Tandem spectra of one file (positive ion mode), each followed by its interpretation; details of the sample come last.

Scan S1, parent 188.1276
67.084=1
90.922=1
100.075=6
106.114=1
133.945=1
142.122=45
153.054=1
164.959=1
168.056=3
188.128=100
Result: Ion C9H18NO3+, likely [M+H]+ of C9H17NO3; structure open. RT = 0.8 min.
Annotated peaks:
- 100.075 = C5H10NO+ (loss of C4H8O2)
- 142.122 = C8H16NO+ (loss of CH2O2)
- 188.128 = C9H18NO3+ precursor

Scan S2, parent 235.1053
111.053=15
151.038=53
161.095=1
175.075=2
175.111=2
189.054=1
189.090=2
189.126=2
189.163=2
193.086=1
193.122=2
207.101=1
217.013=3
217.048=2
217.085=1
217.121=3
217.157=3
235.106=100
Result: Unassigned. RT = 1.6 min

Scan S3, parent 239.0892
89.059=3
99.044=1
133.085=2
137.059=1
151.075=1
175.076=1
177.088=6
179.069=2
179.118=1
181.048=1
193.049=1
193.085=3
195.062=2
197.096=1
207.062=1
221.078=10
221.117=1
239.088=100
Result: Ion C10H16NaO5+, likely [M+Na]+ of C10H16O5; structure open. RT = 2.3 min.
Annotated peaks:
- 89.059 = C4H9O2+ (loss of C6H7NaO3)
- 99.044 = C5H7O2+ (loss of C5H9NaO3)
- 133.085 = C6H13O3+ (loss of C4H3NaO2)
- 137.059 = C8H9O2+ (loss of C2H7NaO3)
- 151.075 = C9H11O2+ (loss of CH5NaO3)
- 177.088 = C9H14NaO2+ (loss of CH2O3)
- 179.069 = C10H11O3+ (loss of H5NaO2)
- 195.062 = C8H12NaO4+ (loss of C2H4O)
- 207.062 = C9H12NaO4+ (loss of CH4O)
- 221.078 = C10H14NaO4+ (loss of H2O)
- 239.088 = C10H16NaO5+ precursor

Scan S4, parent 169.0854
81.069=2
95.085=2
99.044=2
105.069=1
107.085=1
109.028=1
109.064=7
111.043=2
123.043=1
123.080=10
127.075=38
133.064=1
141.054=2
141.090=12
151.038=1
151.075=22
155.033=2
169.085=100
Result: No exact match. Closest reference: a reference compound, O=C1CCc2ccc(O)cc2O1 ([M+H]+ 165.0546), shifted by +4.0313 (+H4). So [M+H]+ of C9H12O3. Treat the relationship as a lead only. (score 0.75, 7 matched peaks). RT = 2.5 min.
Annotated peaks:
- 105.069 = C8H9+ (loss of CH2O2 + H2O)
- 107.085 = C8H11+ (loss of CH2O3)
- 123.043 = C7H7O2+ (loss of C2H6O)
- 123.080 = C8H11O+ (loss of CH2O2)
- 127.075 = C7H11O2+ (loss of C2H2O)
- 141.090 = C8H13O2+ (loss of CO)
- 151.075 = C9H11O2+ (loss of H2O)
- 169.085 = C9H13O3+ precursor

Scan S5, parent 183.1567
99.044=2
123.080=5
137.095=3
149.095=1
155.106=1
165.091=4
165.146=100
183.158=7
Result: Unknown. RT = 2.9 min

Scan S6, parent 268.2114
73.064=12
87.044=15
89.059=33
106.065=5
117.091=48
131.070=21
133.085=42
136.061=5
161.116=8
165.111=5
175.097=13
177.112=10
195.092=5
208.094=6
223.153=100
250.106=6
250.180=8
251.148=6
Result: Ion C12H30NO5+, likely [M+NH4]+ of C12H26O5; structure open. RT = 3.2 min.
Annotated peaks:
- 73.064 = C4H9O+ (loss of C8H21NO4)
- 87.044 = C4H7O2+ (loss of C8H23NO3)
- 89.059 = C4H9O2+ (loss of C8H21NO3)
- 117.091 = C6H13O2+ (loss of C6H17NO3)
- 131.070 = C6H11O3+ (loss of C6H19NO2)
- 133.085 = C6H13O3+ (loss of C6H17NO2)
- 165.111 = C7H17O4+ (loss of C5H13NO)
- 223.153 = C10H23O5+ (loss of C2H7N)
Possible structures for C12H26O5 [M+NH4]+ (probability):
- 3,6,9,12,15-Pentaoxaheptadecane, CCOCCOCCOCCOCCOCC: 0.10
- none of these: 0.90

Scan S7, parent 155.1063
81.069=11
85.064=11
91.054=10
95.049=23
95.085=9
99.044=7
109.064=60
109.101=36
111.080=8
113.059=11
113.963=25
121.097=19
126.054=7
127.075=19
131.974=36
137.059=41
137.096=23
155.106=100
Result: The ion is C9H15O2+. RT = 3.8 min.
Annotated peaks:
- 81.069 = C6H9+ (loss of C3H6O2)
- 85.064 = C5H9O+ (loss of C4H6O)
- 91.054 = C7H7+ (loss of C2H8O2)
- 95.049 = C6H7O+ (loss of C3H8O)
- 95.085 = C7H11+ (loss of C2H4O2)
- 99.044 = C5H7O2+ (loss of C4H8)
- 109.064 = C7H9O+ (loss of C2H6O)
- 109.101 = C8H13+ (loss of CH2O2)
- 111.080 = C7H11O+ (loss of C2H4O)
- 113.059 = C6H9O2+ (loss of C3H6)
- 127.075 = C7H11O2+ (loss of C2H4)
- 137.096 = C9H13O+ (loss of H2O)
- 155.106 = C9H15O2+ precursor

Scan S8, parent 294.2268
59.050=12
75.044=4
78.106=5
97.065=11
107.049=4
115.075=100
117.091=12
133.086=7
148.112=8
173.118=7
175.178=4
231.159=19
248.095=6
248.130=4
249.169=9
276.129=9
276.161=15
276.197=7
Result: Ion C14H32NO5+, likely [M+NH4]+ of C14H28O5; structure open. RT = 4.1 min.
Annotated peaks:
- 59.050 = C3H7O+
- 97.065 = C6H9O+ (loss of C8H23NO4)
- 107.049 = C7H7O+ (loss of C7H25NO4)
- 115.075 = C6H11O2+ (loss of C8H21NO3)
- 117.091 = C6H13O2+ (loss of C8H19NO3)
- 133.086 = C6H13O3+ (loss of C8H19NO2)
- 231.159 = C12H23O4+ (loss of C2H9NO)
- 249.169 = C12H25O5+ (loss of C2H7N)

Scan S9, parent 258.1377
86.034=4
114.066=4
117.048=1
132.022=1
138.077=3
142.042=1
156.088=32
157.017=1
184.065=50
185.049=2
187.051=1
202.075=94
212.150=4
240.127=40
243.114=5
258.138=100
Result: Level 2: Terbutrynesulfoxide | C10H19N5OS | [M+H]+ | CCNc1nc(NC(C)(C)C)nc(S(C)=O)n1. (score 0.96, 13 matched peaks). RT = 6.0 min.
Annotated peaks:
- 114.066 = C4H8N3O+ (loss of C6H12N2S)
- 132.022 = C3H6N3OS+ (loss of C7H14N2)
- 138.077 = C5H8N5+ (loss of C5H12OS)
- 142.042 = C5H8N3S+ (loss of C5H12N2O)
- 156.088 = C5H10N5O+ (loss of C5H10S)
- 157.017 = C4H5N4OS+ (loss of C6H15N)
- 184.065 = C6H10N5S+ (loss of C4H10O)
- 185.049 = C6H9N4OS+ (loss of C4H11N)
- 202.075 = C6H12N5OS+ (loss of C4H8)
- 212.150 = C9H18N5O+ (loss of CH2S)
- 240.127 = C10H18N5S+ (loss of H2O)
- 258.138 = C10H20N5OS+ precursor

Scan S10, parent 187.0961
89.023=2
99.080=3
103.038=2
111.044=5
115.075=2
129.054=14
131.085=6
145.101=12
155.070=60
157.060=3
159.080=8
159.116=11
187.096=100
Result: The ion is C9H15O4+. RT = 8.2 min.
Annotated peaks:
- 99.080 = C6H11O+ (loss of C3H4O3)
- 103.038 = C4H7O3+ (loss of C5H8O)
- 111.044 = C6H7O2+ (loss of C3H8O2)
- 129.054 = C6H9O3+ (loss of C3H6O)
- 155.070 = C8H11O3+ (loss of CH4O)
- 187.096 = C9H15O4+ precursor

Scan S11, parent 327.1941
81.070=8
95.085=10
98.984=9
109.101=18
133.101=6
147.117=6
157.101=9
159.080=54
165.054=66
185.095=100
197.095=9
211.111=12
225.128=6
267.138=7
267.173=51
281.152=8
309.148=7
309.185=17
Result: The ion is C21H27O3+. RT = 8.4 min.
Annotated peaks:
- 81.070 = C6H9+
- 95.085 = C7H11+
- 109.101 = C8H13+
- 133.101 = C10H13+ (loss of C11H14O3)
- 147.117 = C11H15+ (loss of C10H12O3)
- 157.101 = C12H13+ (loss of C9H14O3)
- 159.080 = C11H11O+ (loss of C10H16O2)
- 165.054 = C9H9O3+ (loss of C12H18)
- 185.095 = C13H13O+ (loss of C8H14O2)
- 197.095 = C14H13O+ (loss of C7H14O2)
- 211.111 = C15H15O+ (loss of C6H12O2)
- 267.173 = C19H23O+ (loss of C2H4O2)
- 281.152 = C19H21O2+ (loss of C2H6O)

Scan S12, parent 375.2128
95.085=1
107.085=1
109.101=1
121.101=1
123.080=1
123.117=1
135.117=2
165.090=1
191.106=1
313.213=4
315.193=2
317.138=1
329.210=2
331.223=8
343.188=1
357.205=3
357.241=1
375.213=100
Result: Ion C20H32NaO5+, likely [M+Na]+ of C20H32O5; structure open. RT = 8.8 min.
Annotated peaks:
- 95.085 = C7H11+
- 107.085 = C8H11+
- 109.101 = C8H13+
- 121.101 = C9H13+
- 123.080 = C8H11O+
- 123.117 = C9H15+
- 135.117 = C10H15+
- 165.090 = C10H13O2+
- 191.106 = C12H15O2+ (loss of C8H17NaO3)
- 313.213 = C19H30NaO2+ (loss of CH2O3)
- 315.193 = C18H28NaO3+ (loss of C2H4O2)
- 331.223 = C19H32NaO3+ (loss of CO2)
- 375.213 = C20H32NaO5+ precursor

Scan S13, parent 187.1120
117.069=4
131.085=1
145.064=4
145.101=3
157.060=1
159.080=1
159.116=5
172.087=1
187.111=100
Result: The ion is C13H15O+. RT = 9.2 min.
Annotated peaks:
- 117.069 = C9H9+ (loss of C4H6O)
- 131.085 = C10H11+ (loss of C3H4O)
- 145.064 = C10H9O+ (loss of C3H6)
- 145.101 = C11H13+ (loss of C2H2O)
- 159.080 = C11H11O+ (loss of C2H4)
- 159.116 = C12H15+ (loss of CO)
- 172.087 = C12H12O+•
- 187.111 = C13H15O+ precursor

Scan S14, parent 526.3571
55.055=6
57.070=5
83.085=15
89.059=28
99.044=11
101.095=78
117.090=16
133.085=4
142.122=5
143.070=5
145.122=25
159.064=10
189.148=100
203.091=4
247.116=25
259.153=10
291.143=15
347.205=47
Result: Ion C25H52NO10+, likely [M+NH4]+ of C25H48O10; structure open. RT = 9.2 min.
Annotated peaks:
- 55.055 = C4H7+
- 57.070 = C4H9+
- 83.085 = C6H11+
- 89.059 = C4H9O2+
- 99.044 = C5H7O2+
- 101.095 = C6H13O+
- 117.090 = C6H13O2+
- 143.070 = C7H11O3+
- 145.122 = C8H17O2+
- 159.064 = C7H11O4+
- 189.148 = C10H21O3+
- 203.091 = C9H15O5+
- 247.116 = C11H19O6+
- 259.153 = C13H23O5+
Possible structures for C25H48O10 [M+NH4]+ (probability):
- bis[2-[2-(2-butoxyethoxy)ethoxy]ethyl] pentanedioate, CCCCOCCOCCOCCOC(=O)CCCC(=O)OCCOCCOCCOCCCC: 0.34
- CCCCOCCOCCOCCOC(=O)CCC(CCOCCOCCOCCCC)C(=O)O: 0.03
- none of these: 0.63

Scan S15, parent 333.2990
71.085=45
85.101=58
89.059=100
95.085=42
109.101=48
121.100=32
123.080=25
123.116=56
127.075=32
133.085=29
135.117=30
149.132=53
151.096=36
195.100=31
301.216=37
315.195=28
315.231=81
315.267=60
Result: Ion C19H41O4+, likely [M+H]+ of C19H40O4; structure open. RT = 10.5 min.
Annotated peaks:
- 71.085 = C5H11+
- 85.101 = C6H13+
- 95.085 = C7H11+
- 109.101 = C8H13+
- 121.100 = C9H13+
- 123.080 = C8H11O+
- 123.116 = C9H15+
- 127.075 = C7H11O2+
- 135.117 = C10H15+ (loss of C9H26O4)
- 149.132 = C11H17+ (loss of C8H24O4)
- 151.096 = C6H15O4+ (loss of C13H26)
Possible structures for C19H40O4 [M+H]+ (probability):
- 2-[2-(2-tridecoxyethoxy)ethoxy]ethanol, CCCCCCCCCCCCCOCCOCCOCCO: 0.26
- none of these: 0.74

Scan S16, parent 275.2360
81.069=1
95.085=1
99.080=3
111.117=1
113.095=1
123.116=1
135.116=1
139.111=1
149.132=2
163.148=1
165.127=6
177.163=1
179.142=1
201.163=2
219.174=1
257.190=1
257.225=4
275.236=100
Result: The ion is C19H31O+. RT = 10.5 min.
Annotated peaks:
- 81.069 = C6H9+ (loss of C13H22O)
- 95.085 = C7H11+ (loss of C12H20O)
- 99.080 = C6H11O+ (loss of C13H20)
- 111.117 = C8H15+ (loss of C11H16O)
- 113.095 = C7H13O+ (loss of C12H18)
- 123.116 = C9H15+ (loss of C10H16O)
- 135.116 = C10H15+ (loss of C9H16O)
- 139.111 = C9H15O+ (loss of C10H16)
- 149.132 = C11H17+ (loss of C8H14O)
- 163.148 = C12H19+ (loss of C7H12O)
- 165.127 = C11H17O+ (loss of C8H14)
- 177.163 = C13H21+ (loss of C6H10O)
- 179.142 = C12H19O+ (loss of C7H12)
- 201.163 = C15H21+ (loss of C4H10O)
- 257.225 = C19H29+ (loss of H2O)
- 275.236 = C19H31O+ precursor

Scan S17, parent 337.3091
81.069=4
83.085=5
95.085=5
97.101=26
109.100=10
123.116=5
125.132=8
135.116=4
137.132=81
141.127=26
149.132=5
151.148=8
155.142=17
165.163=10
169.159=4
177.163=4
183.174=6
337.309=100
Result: The ion is C22H41O2+. RT = 10.7 min.
Annotated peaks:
- 81.069 = C6H9+
- 83.085 = C6H11+
- 95.085 = C7H11+
- 97.101 = C7H13+
- 109.100 = C8H13+
- 123.116 = C9H15+
- 125.132 = C9H17+
- 135.116 = C10H15+
- 137.132 = C10H17+
- 141.127 = C9H17O+ (loss of C13H24O)
- 149.132 = C11H17+ (loss of C11H24O2)
- 151.148 = C11H19+ (loss of C11H22O2)
- 155.142 = C10H19O+ (loss of C12H22O)
- 165.163 = C12H21+ (loss of C10H20O2)
- 169.159 = C11H21O+ (loss of C11H20O)
- 177.163 = C13H21+ (loss of C9H20O2)
- 183.174 = C12H23O+ (loss of C10H18O)
- 337.309 = C22H41O2+ precursor

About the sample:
Source given for the study: environmental samples
Instrument: LTQ Orbitrap Elite
Study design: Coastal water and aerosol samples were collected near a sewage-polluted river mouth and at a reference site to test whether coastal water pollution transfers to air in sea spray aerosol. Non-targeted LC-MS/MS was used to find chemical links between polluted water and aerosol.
Sample: material: sea spray aerosol on filter
Dataset: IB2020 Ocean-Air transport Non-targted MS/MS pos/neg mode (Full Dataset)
